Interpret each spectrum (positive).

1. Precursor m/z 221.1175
81.0701 2
91.0544 3
93.0701 2
105.0698 6 C8H9+
107.0857 2
109.0651 3
119.0857 7 C9H11+
121.0647 2
133.0650 3
133.1013 8
137.0598 19 C8H9O2+
137.0958 2
145.1012 2
147.0806 5 C10H11O+
147.1168 9 C11H15+
151.0756 2
161.0962 83 C11H13O+
161.1325 7
165.0547 100 C9H9O3+
165.0911 6 C10H13O2+
175.1117 21 C12H15O+
175.1480 2
179.1067 85 C11H15O2+
189.0908 3
189.1278 3
193.1222 5 C12H17O2+
203.1066 18 C13H15O2+
221.1172 96 C13H17O3+ (precursor)
ID: Ion C13H17O3+, likely [M+H]+ of C13H16O3; structure open. RT 10.4 min.
Possible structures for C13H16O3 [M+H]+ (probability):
  CC(=O)C=CC12OC1(C)C=CC(=O)C2(C)C, p=0.29
  7-tert-butyl-1-oxaspiro[4.5]deca-6,9-diene-2,8-dione, CC(C)(C)C1=CC2(C=CC1=O)CCC(=O)O2, p=0.05
  other, p=0.66

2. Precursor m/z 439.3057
81.0700 17 C6H9+
83.0492 11 C5H7O+
93.0699 15 C7H9+
95.0491 48 C6H7O+
95.0855 9 C7H11+
99.0805 5 C6H11O+
103.0390 6 C4H7O3+
105.0699 7 C8H9+
107.0855 11 C8H11+
109.0648 19 C7H9O+
109.1012 100 C8H13+
119.0856 6 C9H11+
121.1012 10 C9H13+
123.1167 10 C9H15+
133.1011 5
135.1168 10 C10H15+
137.0597 24 C8H9O2+
141.0910 15 C8H13O2+
145.1011 7
151.1118 9 C10H15O+
159.1169 14 C12H15+
169.0860 39 C9H13O3+
177.1275 6 C12H17O+
177.1637 5 C13H21+
183.1169 5 C14H15+
193.1587 16 C13H21O+
195.1378 6 C12H19O2+
219.1383 6 C14H19O2+
ID: Ion formula C25H43O6+; adduct and structure open. RT 10.3 min.

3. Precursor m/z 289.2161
81.0701 19 C6H9+
95.0856 25 C7H11+
105.0699 30 C8H9+
107.0856 22 C8H11+
109.1012 23 C8H13+
119.0858 27 C9H11+
121.1011 22 C9H13+
133.1012 53
145.1013 57
147.1170 25 C11H15+
157.1016 21
159.1169 28 C12H15+
161.1329 18 C12H17+
171.1164 19 C13H15+
173.1327 19 C13H17+
183.1167 16
185.1324 25 C14H17+
187.1122 19 C13H15O+
187.1482 100 C14H19+
197.1330 20
201.1275 17 C14H17O+
211.1483 26 C16H19+
215.1434 20 C15H19O+
229.1590 22 C16H21O+
257.1541 25
271.1699 26
271.2035 18
289.2157 70 C19H29O2+ (precursor)
ID: Ion formula C19H29O2+; adduct and structure open. RT 10.4 min.

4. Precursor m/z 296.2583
79.0544 14 C6H7+
81.0701 42 C6H9+
83.0857 26 C6H11+
93.0699 30 C7H9+
95.0856 48 C7H11+
97.0649 8 C6H9O+
97.1014 11 C7H13+
107.0855 32 C8H11+
109.1012 33 C8H13+
111.0805 8 C7H11O+
121.1012 30 C9H13+
123.1168 17 C9H15+
131.0854 8 C10H11+
133.1014 9
135.0804 9
135.1168 40 C10H15+
137.1326 13 C10H17+
149.0964 7 C10H13O+
149.1325 12 C11H17+
153.1274 69 C10H17O+
163.1116 9
170.1177 9 C9H16NO2+
233.2266 20 C17H29+
243.2109 18 C18H27+
251.2371 10 C17H31O+
261.2212 34 C18H29O+
279.2317 100 C18H31O2+
296.2584 27 C18H34NO2+ (precursor)
ID: Ion formula C18H34NO2+; adduct and structure open. RT 10.3 min.

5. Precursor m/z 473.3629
81.0700 28 C6H9+
93.0699 21 C7H9+
95.0856 35 C7H11+
97.1013 14 C7H13+
105.0698 19 C8H9+
107.0855 30 C8H11+
109.0646 19 C7H9O+
109.1011 34 C8H13+
119.0853 24 C9H11+
121.1012 24 C9H13+
123.0804 15 C8H11O+
123.1167 20 C9H15+
131.0854 17 C10H11+
133.1012 27
135.0802 14
135.1168 18 C10H15+
143.0855 15 C11H11+
145.1014 23
147.0804 15 C10H11O+
147.1166 14 C11H15+
157.1012 19
159.1170 24 C12H15+
171.1169 17 C13H15+
175.1112 14 C12H15O+
259.1699 15 C17H23O2+
277.1795 30 C17H25O3+
455.3507 14 C30H47O3+
473.3626 100 C30H49O4+ (precursor)
ID: Ion formula C30H49O4+; adduct and structure open. RT 10.3 min.

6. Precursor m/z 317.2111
81.0701 12 C6H9+
93.0699 11 C7H9+
95.0856 16 C7H11+
97.0648 11 C6H9O+
105.0699 13 C8H9+
107.0855 14 C8H11+
109.1012 14 C8H13+
119.0857 14 C9H11+
121.1011 11 C9H13+
131.0856 11 C10H11+
133.1012 13
143.0854 11 C11H11+
145.1010 13
147.1170 11 C11H15+
149.0962 13 C10H13O+
157.1013 11
159.1172 11 C12H15+
175.1119 10 C12H15O+
183.1166 13 C14H15+
197.1324 13 C15H17+
225.1631 12 C17H21+
243.1378 10 C16H19O2+
257.1896 11 C18H25O+
267.1735 13 C19H23O+
285.1479 14
285.1838 25 C19H25O2+
299.1994 25 C20H27O2+
317.2103 100 C20H29O3+ (precursor)
ID: Ion formula C20H29O3+; adduct and structure open. RT 10.2 min.

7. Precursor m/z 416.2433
81.0701 20 C6H9+
93.0700 7 C7H9+
95.0855 30 C7H11+
107.0856 12 C8H11+
109.1012 21 C8H13+
121.1012 17 C9H13+
123.1168 11 C9H15+
135.1168 12 C10H15+
137.1324 21 C10H17+
149.1328 7 C11H17+
191.1795 46 C14H23+
208.0605 7 C10H10NO4+
210.0401 10 C9H8NO5+
214.0863 12 C13H12NO2+
242.0813 12 C14H12NO3+
244.0964 8 C14H14NO3+
256.0966 14 C15H14NO3+
262.1071 16 C14H16NO4+
274.1071 19 C15H16NO4+
316.1546 16 C18H22NO4+
322.2159 8 C22H28NO+
330.1698 7 C19H24NO4+
342.1712 7 C20H24NO4+
354.2432 25 C23H32NO2+
372.2543 7 C23H34NO3+
380.2229 17 C24H30NO3+
398.2329 100 C24H32NO4+
416.2437 86 C24H34NO5+ (precursor)
ID: Ion formula C24H34NO5+; adduct and structure open. RT 10.3 min.

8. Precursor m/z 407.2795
81.0700 73 C6H9+
85.0648 41 C5H9O+
93.0699 73 C7H9+
95.0492 49 C6H7O+
95.0855 83 C7H11+
105.0698 76 C8H9+
107.0855 80 C8H11+
109.0646 52 C7H9O+
109.1012 100 C8H13+
119.0857 73 C9H11+
121.1011 66 C9H13+
123.0809 43 C8H11O+
123.1169 49 C9H15+
131.0856 44 C10H11+
133.1012 85
135.0809 47
135.1171 42 C10H15+
145.1012 71
147.1170 45 C11H15+
149.0962 42 C10H13O+
157.1015 51
159.0804 35 C11H11O+
159.1172 53 C12H15+
161.0961 45 C11H13O+
163.1122 40 C11H15O+
171.1169 38 C13H15+
173.1326 35 C13H17+
181.1221 37 C11H17O2+
ID: Ion C24H39O5+, likely [M+H]+ of C24H38O5; structure open. RT 10.2 min.
Possible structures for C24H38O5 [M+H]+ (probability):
  COC1OC(OC)C2=C1C1CC1C(C)CC(OC(C)=O)C2C(C)CCC=C(C)C, p=0.19
  COC1OC(O)C2CC(C(C)CCC=C(C)C)C(OC(C)=O)CC(C)=CCC=C12, p=0.03
  other, p=0.78

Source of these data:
Source given for the study: environmental samples
Mass spectrometer: Q Exactive
Preparation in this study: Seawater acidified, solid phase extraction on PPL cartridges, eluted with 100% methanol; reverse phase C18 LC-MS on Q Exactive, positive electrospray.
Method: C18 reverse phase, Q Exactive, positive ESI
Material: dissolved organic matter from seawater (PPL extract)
Extract: solid phase extraction (PPL), methanol
Data set: Lab ETNP 2017 and 2018
